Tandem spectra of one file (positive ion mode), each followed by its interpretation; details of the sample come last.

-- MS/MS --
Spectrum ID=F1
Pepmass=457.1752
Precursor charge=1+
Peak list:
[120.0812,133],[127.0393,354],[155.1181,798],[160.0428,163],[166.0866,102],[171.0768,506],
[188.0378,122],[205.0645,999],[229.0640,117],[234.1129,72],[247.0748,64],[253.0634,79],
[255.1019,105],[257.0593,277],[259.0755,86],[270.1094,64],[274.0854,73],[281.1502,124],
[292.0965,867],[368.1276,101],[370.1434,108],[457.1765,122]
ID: Likely formula C19H28N4O7S ([M+H]+, ion C19H29N4O7S+). Energy setting: 25.
Peak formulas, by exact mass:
  m/z 457.1765 C19H29N4O7S+ precursor
  m/z 370.1434 C16H24N3O5S+ (C3H5NO2 lost)
  m/z 368.1276 C16H22N3O5S+ (C3H7NO2 lost)
  m/z 281.1502 C14H21N2O4+
  m/z 274.0854 C10H16N3O4S+
  m/z 270.1094 C11H16N3O5+
  m/z 257.0593 C10H13N2O4S+
  m/z 234.1129 C13H16NO3+
  m/z 229.0640 C9H13N2O3S+
  m/z 188.0378 C7H10NO3S+
  m/z 171.0768 C7H11N2O3+
  m/z 166.0866 C9H12NO2+
  m/z 160.0428 C6H10NO2S+
  m/z 155.1181 C8H15N2O+
  m/z 127.0393 C6H7O3+
  m/z 120.0812 C8H10N+

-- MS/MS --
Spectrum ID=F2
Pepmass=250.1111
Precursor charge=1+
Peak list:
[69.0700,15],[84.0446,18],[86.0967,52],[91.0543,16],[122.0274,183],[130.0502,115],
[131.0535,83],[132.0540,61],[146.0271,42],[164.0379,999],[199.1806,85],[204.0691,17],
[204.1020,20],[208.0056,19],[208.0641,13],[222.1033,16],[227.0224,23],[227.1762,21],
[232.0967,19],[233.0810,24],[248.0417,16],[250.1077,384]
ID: Likely formula C10H19NO4S ([M+H]+, ion C10H20NO4S+). Energy setting: 10.
Peak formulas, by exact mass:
  m/z 164.0379 C5H10NO3S+ (C5H10O lost)
  m/z 146.0271 C5H8NO2S+
  m/z 131.0535 C6H11OS+
  m/z 130.0502 C5H8NO3+
  m/z 122.0274 C3H8NO2S+
  m/z 86.0967 C5H12N+

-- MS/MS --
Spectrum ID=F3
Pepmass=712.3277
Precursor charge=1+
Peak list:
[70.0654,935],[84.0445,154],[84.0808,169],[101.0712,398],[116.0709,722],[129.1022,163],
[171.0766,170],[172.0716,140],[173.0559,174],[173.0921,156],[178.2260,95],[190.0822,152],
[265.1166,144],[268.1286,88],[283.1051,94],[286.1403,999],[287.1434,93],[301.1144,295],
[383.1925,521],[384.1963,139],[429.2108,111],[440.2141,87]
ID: Likely formula C29H45N9O12 ([M+H]+, ion C29H46N9O12+). Energy setting: 25.
Peak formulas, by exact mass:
  m/z 429.2108 C17H29N6O7+
  m/z 286.1403 C12H20N3O5+
  m/z 265.1166 C9H13N8O2+
  m/z 190.0822 C6H12N3O4+
  m/z 173.0921 C7H13N2O3+
  m/z 173.0559 C6H9N2O4+
  m/z 172.0716 C6H10N3O3+
  m/z 171.0766 C7H11N2O3+
  m/z 129.1022 C6H13N2O+
  m/z 116.0709 C5H10NO2+
  m/z 101.0712 C4H9N2O+
  m/z 84.0808 C5H10N+
  m/z 84.0445 C4H6NO+
  m/z 70.0654 C4H8N+

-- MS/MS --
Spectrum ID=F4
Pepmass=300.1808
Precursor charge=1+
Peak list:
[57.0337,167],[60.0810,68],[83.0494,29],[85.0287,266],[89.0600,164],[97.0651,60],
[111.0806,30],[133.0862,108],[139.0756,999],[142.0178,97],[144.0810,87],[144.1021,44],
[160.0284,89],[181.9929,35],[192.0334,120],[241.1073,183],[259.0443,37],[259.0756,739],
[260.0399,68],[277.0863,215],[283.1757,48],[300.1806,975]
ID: Composition C15H26NO5+; not identified further. Class: Fatty Acyls. Energy setting: 25.
Peak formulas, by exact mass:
  m/z 300.1806 C15H26NO5+ precursor
  m/z 241.1073 C12H17O5+ (C3H9N lost)
  m/z 144.1021 C7H14NO2+
  m/z 144.0810 C10H10N+
  m/z 139.0756 C8H11O2+
  m/z 133.0862 C6H13O3+
  m/z 97.0651 C6H9O+
  m/z 89.0600 C4H9O2+
  m/z 85.0287 C4H5O2+
  m/z 60.0810 C3H10N+
  m/z 57.0337 C3H5O+

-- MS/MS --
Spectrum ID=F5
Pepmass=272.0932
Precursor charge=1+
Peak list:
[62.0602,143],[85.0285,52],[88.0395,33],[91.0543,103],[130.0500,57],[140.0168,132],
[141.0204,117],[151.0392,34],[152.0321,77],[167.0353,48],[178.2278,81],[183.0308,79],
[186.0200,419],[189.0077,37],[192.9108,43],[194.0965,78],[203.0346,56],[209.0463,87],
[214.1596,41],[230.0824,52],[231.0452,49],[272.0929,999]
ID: Likely formula C10H19NO4S ([M+Na]+, ion C10H19NNaO4S+). Energy setting: 25.
Candidates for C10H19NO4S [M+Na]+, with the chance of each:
  N-acetylfelinine*, CC(=O)NC(CSC(C)(C)CCO)C(=O)O: 0.14
  none of these: 0.86
Peak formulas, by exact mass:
  m/z 272.0929 C10H19NNaO4S+ precursor
  m/z 230.0824 C8H17NNaO3S+ (C2H2O lost)
  m/z 203.0346 C6H12NaO4S+ (C4H7N lost)
  m/z 186.0200 C5H9NNaO3S+ (C5H10O lost)
  m/z 152.0321 C5H7NNaO3+
  m/z 140.0168 C6H6NOS+
  m/z 130.0500 C5H8NO3+
  m/z 91.0543 C7H7+
  m/z 88.0395 C3H6NO2+
  m/z 85.0285 C4H5O2+
  m/z 62.0602 C2H8NO+

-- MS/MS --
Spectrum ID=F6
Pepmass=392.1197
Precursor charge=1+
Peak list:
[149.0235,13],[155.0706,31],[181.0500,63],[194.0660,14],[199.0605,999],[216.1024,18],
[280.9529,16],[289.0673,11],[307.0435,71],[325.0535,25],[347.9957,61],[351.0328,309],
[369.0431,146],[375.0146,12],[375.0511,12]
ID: Likely formula C15H18O11 ([M+NH4]+, ion C15H22NO11+). Energy setting: 15.
Candidates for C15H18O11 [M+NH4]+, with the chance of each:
  Syringic acid glucuronide, COc1cc(C(=O)O)cc(OC)c1OC1OC(C(=O)O)C(O)C(O)C1O: 0.08
  COc1cc(C(=O)OC2OC(C(=O)O)C(O)C(O)C2O)cc(OC)c1O (in silico): 0.03
  none of these: 0.89
Peak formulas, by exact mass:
  m/z 199.0605 C9H11O5+
  m/z 181.0500 C9H9O4+

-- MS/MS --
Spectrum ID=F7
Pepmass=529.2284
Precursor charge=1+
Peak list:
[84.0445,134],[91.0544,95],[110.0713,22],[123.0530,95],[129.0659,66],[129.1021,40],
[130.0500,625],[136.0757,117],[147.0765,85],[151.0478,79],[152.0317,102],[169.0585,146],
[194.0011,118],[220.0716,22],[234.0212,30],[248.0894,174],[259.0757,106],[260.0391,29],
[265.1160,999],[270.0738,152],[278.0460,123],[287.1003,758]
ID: Composition C26H33N4O8+; not identified further. Class: Carboxylic acids and derivatives. Energy setting: 40.
Peak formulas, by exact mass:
  m/z 287.1003 C12H17NO7+•
  m/z 270.0738 C12H14O7+•
  m/z 259.0757 C18H11O2+
  m/z 147.0765 C5H11N2O3+
  m/z 136.0757 C8H10NO+
  m/z 130.0500 C5H8NO3+
  m/z 129.0659 C5H9N2O2+
  m/z 91.0544 C7H7+
  m/z 84.0445 C4H6NO+

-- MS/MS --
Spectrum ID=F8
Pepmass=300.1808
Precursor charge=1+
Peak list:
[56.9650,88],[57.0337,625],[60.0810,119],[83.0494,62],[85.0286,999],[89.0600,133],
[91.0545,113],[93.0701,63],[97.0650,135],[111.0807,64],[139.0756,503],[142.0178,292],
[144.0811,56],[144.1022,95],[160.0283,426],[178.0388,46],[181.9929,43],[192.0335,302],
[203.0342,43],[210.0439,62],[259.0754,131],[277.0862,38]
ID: Level 3: CAR 8:2;O | C15H25NO5 | [M+H]+. The places of the oxygens and of any double bond are not determined. Energy setting: 40.
Peak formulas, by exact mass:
  m/z 144.1022 C7H14NO2+
  m/z 144.0811 C10H10N+
  m/z 139.0756 C8H11O2+
  m/z 111.0807 C7H11O+
  m/z 97.0650 C6H9O+
  m/z 93.0701 C7H9+
  m/z 91.0545 C7H7+
  m/z 89.0600 C4H9O2+
  m/z 85.0286 C4H5O2+
  m/z 83.0494 C5H7O+
  m/z 60.0810 C3H10N+
  m/z 57.0337 C3H5O+

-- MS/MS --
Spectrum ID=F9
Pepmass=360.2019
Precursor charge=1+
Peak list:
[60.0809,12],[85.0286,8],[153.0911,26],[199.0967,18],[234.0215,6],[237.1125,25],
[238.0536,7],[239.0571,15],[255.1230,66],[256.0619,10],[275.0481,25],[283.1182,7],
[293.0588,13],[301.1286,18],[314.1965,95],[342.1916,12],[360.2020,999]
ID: Ion formula probably C17H30NO7+. Energy setting: 20.
Peak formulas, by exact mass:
  m/z 360.2020 C17H30NO7+ precursor
  m/z 342.1916 C17H28NO6+ (H2O lost)
  m/z 314.1965 C16H28NO5+ (CH2O2 lost)
  m/z 301.1286 C14H21O7+ (C3H9N lost)
  m/z 283.1182 C14H19O6+ (C3H11NO lost)
  m/z 255.1230 C13H19O5+
  m/z 199.0967 C10H15O4+
  m/z 153.0911 C9H13O2+
  m/z 85.0286 C4H5O2+
  m/z 60.0809 C3H10N+

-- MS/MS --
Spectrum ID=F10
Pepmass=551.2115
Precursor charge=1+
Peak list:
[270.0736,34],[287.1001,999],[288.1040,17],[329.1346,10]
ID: Composition C26H32N4NaO8+; not identified further. Class: Carboxylic acids and derivatives. Energy setting: 25.
Peak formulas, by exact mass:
  m/z 287.1001 C13H16N2NaO4+

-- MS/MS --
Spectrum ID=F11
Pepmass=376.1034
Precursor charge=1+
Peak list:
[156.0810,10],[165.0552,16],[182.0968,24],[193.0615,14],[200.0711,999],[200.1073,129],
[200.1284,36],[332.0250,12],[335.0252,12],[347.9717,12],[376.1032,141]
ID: The ion is best explained as C18H18NO8+. Energy setting: 25.
Peak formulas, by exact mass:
  m/z 376.1032 C18H18NO8+ precursor
  m/z 200.1073 C13H14NO+
  m/z 200.0711 C12H10NO2+

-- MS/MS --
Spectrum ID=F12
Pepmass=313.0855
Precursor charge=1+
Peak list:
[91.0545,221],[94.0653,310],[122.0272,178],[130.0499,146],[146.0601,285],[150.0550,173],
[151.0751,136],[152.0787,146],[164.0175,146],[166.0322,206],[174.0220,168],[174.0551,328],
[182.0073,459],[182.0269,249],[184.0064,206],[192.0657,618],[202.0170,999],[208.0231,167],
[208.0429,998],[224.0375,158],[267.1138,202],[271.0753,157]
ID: Likely formula C13H16N2O5S ([M+H]+, ion C13H17N2O5S+). Class: Carboxylic acids and derivatives. Energy setting: 25.
Peak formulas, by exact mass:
  m/z 271.0753 C11H15N2O4S+ (C2H2O lost)
  m/z 224.0375 C10H10NO3S+ (C3H7NO2 lost)
  m/z 208.0429 C10H10NO2S+
  m/z 202.0170 C7H8NO4S+
  m/z 192.0657 C10H10NO3+
  m/z 184.0064 C7H6NO3S+
  m/z 182.0269 C8H8NO2S+
  m/z 174.0551 C10H8NO2+
  m/z 174.0220 C6H8NO3S+
  m/z 166.0322 C8H8NOS+
  m/z 164.0175 C8H6NOS+
  m/z 151.0751 C9H11O2+
  m/z 150.0550 C8H8NO2+
  m/z 146.0601 C9H8NO+
  m/z 130.0499 C5H8NO3+
  m/z 122.0272 C3H8NO2S+
  m/z 94.0653 C6H8N+
  m/z 91.0545 C7H7+

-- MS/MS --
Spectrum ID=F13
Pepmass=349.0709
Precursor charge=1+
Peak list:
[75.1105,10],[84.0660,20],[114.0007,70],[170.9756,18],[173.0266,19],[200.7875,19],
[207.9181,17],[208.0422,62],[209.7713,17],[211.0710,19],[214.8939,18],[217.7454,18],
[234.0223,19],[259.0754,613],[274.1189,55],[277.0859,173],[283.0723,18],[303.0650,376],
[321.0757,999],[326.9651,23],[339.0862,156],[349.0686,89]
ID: Composition C20H13O6+; not identified further. Energy setting: 10.
Peak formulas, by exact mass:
  m/z 349.0686 C20H13O6+ precursor
  m/z 321.0757 C19H13O5+ (CO lost)
  m/z 303.0650 C19H11O4+ (CH2O2 lost)
  m/z 277.0859 C18H13O3+ (C2O3 lost)
  m/z 259.0754 C18H11O2+ (C2H2O4 lost)

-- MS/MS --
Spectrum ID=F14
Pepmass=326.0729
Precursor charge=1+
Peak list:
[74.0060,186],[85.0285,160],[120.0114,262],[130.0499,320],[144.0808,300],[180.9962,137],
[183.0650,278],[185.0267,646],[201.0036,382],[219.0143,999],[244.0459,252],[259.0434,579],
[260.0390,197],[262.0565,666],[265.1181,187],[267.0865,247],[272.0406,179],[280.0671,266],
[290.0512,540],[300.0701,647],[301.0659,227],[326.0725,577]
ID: Likely formula C11H19NO6S2 ([M+H]+, ion C11H20NO6S2+). Class: Carboxylic acids and derivatives. Energy setting: 20.
Peak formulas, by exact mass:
  m/z 326.0725 C11H20NO6S2+ precursor
  m/z 290.0512 C11H16NO4S2+ (2 H2O lost)
  m/z 280.0671 C10H18NO4S2+ (CH2O2 lost)
  m/z 272.0406 C11H14NO3S2+ (3 H2O lost)
  m/z 262.0565 C10H16NO3S2+ (CH2O2 + H2O lost)
  m/z 244.0459 C10H14NO2S2+ (CH6O4 lost)
  m/z 219.0143 C8H11O3S2+
  m/z 201.0036 C8H9O2S2+
  m/z 185.0267 C8H9O3S+
  m/z 183.0650 C9H11O4+
  m/z 180.9962 C8H5O3S+
  m/z 144.0808 C10H10N+
  m/z 130.0499 C5H8NO3+
  m/z 120.0114 C3H6NO2S+
  m/z 85.0285 C4H5O2+
  m/z 74.0060 C2H4NS+

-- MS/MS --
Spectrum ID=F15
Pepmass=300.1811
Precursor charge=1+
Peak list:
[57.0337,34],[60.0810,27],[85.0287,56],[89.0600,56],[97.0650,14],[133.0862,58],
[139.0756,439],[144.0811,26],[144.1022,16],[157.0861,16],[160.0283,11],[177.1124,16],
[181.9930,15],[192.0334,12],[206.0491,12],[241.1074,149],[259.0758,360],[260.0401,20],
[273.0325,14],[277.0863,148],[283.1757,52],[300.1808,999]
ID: Composition C15H26NO5+; not identified further. Class: Fatty Acyls. Energy setting: 20.
Peak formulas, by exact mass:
  m/z 300.1808 C15H26NO5+ precursor
  m/z 241.1074 C12H17O5+ (C3H9N lost)
  m/z 144.0811 C10H10N+
  m/z 139.0756 C8H11O2+
  m/z 133.0862 C6H13O3+
  m/z 89.0600 C4H9O2+
  m/z 85.0287 C4H5O2+
  m/z 60.0810 C3H10N+
  m/z 57.0337 C3H5O+

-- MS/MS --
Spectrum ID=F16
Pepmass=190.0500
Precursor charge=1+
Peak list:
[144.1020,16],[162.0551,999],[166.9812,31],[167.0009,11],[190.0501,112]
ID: Likely formula C10H7NO3 ([M+H]+, ion C10H8NO3+). Energy setting: 10.
Candidates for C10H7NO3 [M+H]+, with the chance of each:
  Kynurenic acid, O=C(O)c1cc(=O)c2ccccc2[nH]1: 0.32
  (8-hydroxyquinolin-2-yl) formate, O=COc1ccc2cccc(O)c2n1: 0.06
  8-hydroxy-2-methylquinoline-5,6-dione, Cc1ccc2c(n1)C(O)=CC(=O)C2=O: 0.03
  none of these: 0.59
Peak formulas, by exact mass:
  m/z 190.0501 C10H8NO3+ precursor
  m/z 162.0551 C9H8NO2+ (CO lost)

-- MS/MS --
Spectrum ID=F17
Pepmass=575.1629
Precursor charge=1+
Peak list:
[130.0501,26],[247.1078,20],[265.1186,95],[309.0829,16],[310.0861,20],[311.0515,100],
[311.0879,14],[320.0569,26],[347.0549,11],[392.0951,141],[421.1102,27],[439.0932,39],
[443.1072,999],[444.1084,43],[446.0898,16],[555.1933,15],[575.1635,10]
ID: Best formula C23H28F2N4O9S as [M+H]+; not identified further. Energy setting: 15.
Peak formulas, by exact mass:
  m/z 575.1635 C23H29F2N4O9S+ precursor
  m/z 443.1072 C22H20FN2O5S+

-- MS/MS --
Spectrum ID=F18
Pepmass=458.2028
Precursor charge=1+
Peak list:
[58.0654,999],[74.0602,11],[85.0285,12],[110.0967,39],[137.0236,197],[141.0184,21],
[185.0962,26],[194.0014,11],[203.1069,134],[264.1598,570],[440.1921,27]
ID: Precursor ion composition C21H32NO10+; no structure assigned. Energy setting: 40.
Peak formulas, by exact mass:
  m/z 264.1598 C15H22NO3+
  m/z 203.1069 C13H15O2+
  m/z 137.0236 C7H5O3+
  m/z 58.0654 C3H8N+

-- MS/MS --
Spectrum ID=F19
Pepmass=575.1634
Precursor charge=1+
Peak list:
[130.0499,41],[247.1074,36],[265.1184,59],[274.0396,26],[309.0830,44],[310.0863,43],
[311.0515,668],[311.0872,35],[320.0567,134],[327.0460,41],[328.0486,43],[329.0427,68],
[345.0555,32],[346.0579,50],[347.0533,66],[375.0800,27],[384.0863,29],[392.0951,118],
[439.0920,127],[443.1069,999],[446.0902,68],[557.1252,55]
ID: Level 4: C23H28F2N4O9S | [M+H]+. Energy setting: 20.
Peak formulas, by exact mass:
  m/z 446.0902 C21H20NO8S+
  m/z 439.0920 C17H19N4O8S+
  m/z 346.0579 C13H13FNO9+
  m/z 130.0499 C5H8NO3+

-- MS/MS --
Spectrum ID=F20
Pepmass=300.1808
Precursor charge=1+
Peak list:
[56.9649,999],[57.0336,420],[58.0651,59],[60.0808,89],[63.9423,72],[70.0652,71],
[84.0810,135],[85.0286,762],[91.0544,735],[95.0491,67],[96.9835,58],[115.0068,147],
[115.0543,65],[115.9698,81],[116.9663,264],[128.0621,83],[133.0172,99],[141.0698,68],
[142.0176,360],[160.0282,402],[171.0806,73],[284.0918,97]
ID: Fragments are those of a acylcarnitine. Mass fits CAR 8:2;O, C15H25NO5, as [M+H]+. Energy setting: 80.
Peak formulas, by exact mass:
  m/z 171.0806 C12H11O+
  m/z 141.0698 C11H9+
  m/z 115.0543 C9H7+
  m/z 95.0491 C6H7O+
  m/z 91.0544 C7H7+
  m/z 85.0286 C4H5O2+
  m/z 84.0810 C5H10N+
  m/z 70.0652 C4H8N+
  m/z 60.0808 C3H10N+
  m/z 58.0651 C3H8N+
  m/z 57.0336 C3H5O+

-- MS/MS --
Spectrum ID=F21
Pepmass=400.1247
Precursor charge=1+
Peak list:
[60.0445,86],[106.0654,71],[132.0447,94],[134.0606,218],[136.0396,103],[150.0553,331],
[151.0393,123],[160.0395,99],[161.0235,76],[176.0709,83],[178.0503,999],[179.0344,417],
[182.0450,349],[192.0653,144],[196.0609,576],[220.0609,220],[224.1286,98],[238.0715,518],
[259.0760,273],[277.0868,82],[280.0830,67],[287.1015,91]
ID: Composition C17H22NO10+; not identified further. Energy setting: 30.
Candidates, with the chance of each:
  CC(=O)OCC(OC(C)=O)C(OC(C)=O)C1OC(C(=O)O)=CC2OC(C)=NC21 as [M+H]+: 0.26
  CC(=O)NC1C(O)C=C(C(=O)O)OC1C(OC(C)=O)C(COC(C)=O)OC(C)=O as [M+H-H2O]+: 0.13
  none of these: 0.61
Peak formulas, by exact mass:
  m/z 280.0830 C13H14NO6+
  m/z 238.0715 C11H12NO5+
  m/z 224.1286 C12H18NO3+
  m/z 220.0609 C11H10NO4+
  m/z 196.0609 C9H10NO4+
  m/z 192.0653 C10H10NO3+
  m/z 182.0450 C8H8NO4+
  m/z 179.0344 C9H7O4+
  m/z 178.0503 C9H8NO3+
  m/z 176.0709 C10H10NO2+
  m/z 161.0235 C9H5O3+
  m/z 160.0395 C9H6NO2+
  m/z 151.0393 C8H7O3+
  m/z 150.0553 C8H8NO2+
  m/z 136.0396 C7H6NO2+
  m/z 134.0606 C8H8NO+
  m/z 132.0447 C8H6NO+
  m/z 106.0654 C7H8N+
  m/z 60.0445 C2H6NO+

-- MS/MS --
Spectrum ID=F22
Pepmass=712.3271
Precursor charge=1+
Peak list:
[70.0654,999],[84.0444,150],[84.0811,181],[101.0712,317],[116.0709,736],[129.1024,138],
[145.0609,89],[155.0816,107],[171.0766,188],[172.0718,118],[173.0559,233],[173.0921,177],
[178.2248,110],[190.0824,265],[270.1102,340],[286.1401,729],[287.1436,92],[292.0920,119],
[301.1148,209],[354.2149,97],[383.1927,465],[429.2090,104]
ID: Likely formula C29H45N9O12 ([M+H]+, ion C29H46N9O12+). Energy setting: 30.
Peak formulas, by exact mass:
  m/z 301.1148 C11H17N4O6+
  m/z 292.0920 C11H12N6O4+•
  m/z 286.1401 C12H20N3O5+
  m/z 270.1102 C12H12N7O+
  m/z 190.0824 C6H12N3O4+
  m/z 173.0921 C7H13N2O3+
  m/z 173.0559 C6H9N2O4+
  m/z 172.0718 C6H10N3O3+
  m/z 171.0766 C7H11N2O3+
  m/z 155.0816 C7H11N2O2+
  m/z 145.0609 C5H9N2O3+
  m/z 129.1024 C6H13N2O+
  m/z 116.0709 C5H10NO2+
  m/z 101.0712 C4H9N2O+
  m/z 84.0811 C5H10N+
  m/z 84.0444 C4H6NO+
  m/z 70.0654 C4H8N+

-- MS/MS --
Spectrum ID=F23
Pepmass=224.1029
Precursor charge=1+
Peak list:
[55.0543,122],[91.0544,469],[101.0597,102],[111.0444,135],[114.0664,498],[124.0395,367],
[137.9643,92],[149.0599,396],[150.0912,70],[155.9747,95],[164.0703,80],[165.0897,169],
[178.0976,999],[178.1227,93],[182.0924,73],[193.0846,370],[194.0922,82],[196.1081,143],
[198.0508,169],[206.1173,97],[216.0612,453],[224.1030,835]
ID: Ion formula probably C10H14N3O3+. Energy setting: 30.
Peak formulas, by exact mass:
  m/z 224.1030 C10H14N3O3+ precursor
  m/z 196.1081 C9H14N3O2+ (CO lost)
  m/z 194.0922 C9H12N3O2+ (CH2O lost)
  m/z 193.0846 C9H11N3O2+•
  m/z 182.0924 C8H12N3O2+ (C2H2O lost)
  m/z 178.0976 C9H12N3O+ (CH2O2 lost)
  m/z 165.0897 C8H11N3O+•
  m/z 164.0703 C9H10NO2+ (CH4N2O lost)
  m/z 150.0912 C9H12NO+ (CH2N2O2 lost)
  m/z 149.0599 C9H9O2+ (CH5N3O lost)
  m/z 124.0395 C6H6NO2+
  m/z 114.0664 C4H8N3O+
  m/z 111.0444 C6H7O2+
  m/z 101.0597 C5H9O2+
  m/z 91.0544 C7H7+
  m/z 55.0543 C4H7+

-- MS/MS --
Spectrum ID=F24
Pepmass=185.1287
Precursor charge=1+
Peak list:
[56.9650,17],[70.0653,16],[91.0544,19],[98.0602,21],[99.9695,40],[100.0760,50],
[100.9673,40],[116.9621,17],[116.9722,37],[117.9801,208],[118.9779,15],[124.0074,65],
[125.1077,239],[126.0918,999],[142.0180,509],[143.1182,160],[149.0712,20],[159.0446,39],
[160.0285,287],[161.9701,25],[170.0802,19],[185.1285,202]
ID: Likely formula C9H16N2O2 ([M+H]+, ion C9H17N2O2+). Energy setting: 20.
Candidates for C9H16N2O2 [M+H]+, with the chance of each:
  N-[3-(2-oxopyrrolidin-1-yl)propyl]acetamide, CC(=O)NCCCN1CCCC1=O: 0.38
  N-(4-acetamidobutyl)prop-2-enamide, C=CC(=O)NCCCCNC(C)=O (in silico): 0.04
  none of these: 0.58
Peak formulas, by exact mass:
  m/z 185.1285 C9H17N2O2+ precursor
  m/z 143.1182 C7H15N2O+ (C2H2O lost)
  m/z 126.0918 C7H12NO+ (C2H5NO lost)
  m/z 125.1077 C7H13N2+ (C2H4O2 lost)
  m/z 100.0760 C5H10NO+ (C4H7NO lost)

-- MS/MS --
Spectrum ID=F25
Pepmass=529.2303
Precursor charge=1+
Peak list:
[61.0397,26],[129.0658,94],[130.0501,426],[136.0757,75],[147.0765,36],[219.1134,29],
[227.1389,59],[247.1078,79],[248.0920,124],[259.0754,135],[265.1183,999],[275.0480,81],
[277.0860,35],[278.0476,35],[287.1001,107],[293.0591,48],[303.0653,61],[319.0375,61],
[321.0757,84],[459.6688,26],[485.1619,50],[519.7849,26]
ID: Composition C26H33N4O8+; not identified further. Class: Carboxylic acids and derivatives. Energy setting: 20.
Peak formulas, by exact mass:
  m/z 321.0757 C19H13O5+
  m/z 287.1001 C12H17NO7+•
  m/z 265.1183 C13H17N2O4+
  m/z 259.0754 C18H11O2+
  m/z 248.0920 C13H14NO4+
  m/z 247.1078 C13H15N2O3+
  m/z 227.1389 C11H19N2O3+
  m/z 136.0757 C8H10NO+
  m/z 130.0501 C5H8NO3+
  m/z 129.0658 C5H9N2O2+

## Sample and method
Organism listed for the study: Homo sapiens
Title: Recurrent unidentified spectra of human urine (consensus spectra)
